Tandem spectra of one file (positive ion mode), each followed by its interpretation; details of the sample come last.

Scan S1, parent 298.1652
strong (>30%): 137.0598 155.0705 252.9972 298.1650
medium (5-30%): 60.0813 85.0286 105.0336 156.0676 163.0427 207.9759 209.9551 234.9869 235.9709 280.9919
Composition C15H24NO5+; not identified further. Another ion of the same compound would help confirm this. Retention 1.5 min.

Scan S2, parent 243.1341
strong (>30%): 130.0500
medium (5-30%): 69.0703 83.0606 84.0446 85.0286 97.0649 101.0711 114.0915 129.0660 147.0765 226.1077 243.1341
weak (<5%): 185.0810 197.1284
Assigned ions: 147.0765 C5H11N2O3+, 130.0500 C5H8NO3+, 129.0660 C5H9N2O2+, 84.0446 C4H6NO+. Ion C11H19N2O4+, likely [M+H]+ of C11H18N2O4; structure open. Likely class: Carboxylic acids and derivatives. Retention 1.5 min.

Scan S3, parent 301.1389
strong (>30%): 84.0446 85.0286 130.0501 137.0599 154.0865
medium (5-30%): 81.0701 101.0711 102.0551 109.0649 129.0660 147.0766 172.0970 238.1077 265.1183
Ion C13H21N2O6+, likely [M+H]+ of C13H20N2O6; structure open. Likely class: Carboxylic acids and derivatives. Retention 1.5 min.

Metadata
Organism: Homo sapiens
Acquired on: Q Exactive
Extract: methanol
Material: urine
Clinical group: healthy
Method: C18 positive ESI, Q Exactive
Title: Amerindians UrbanizationGradient
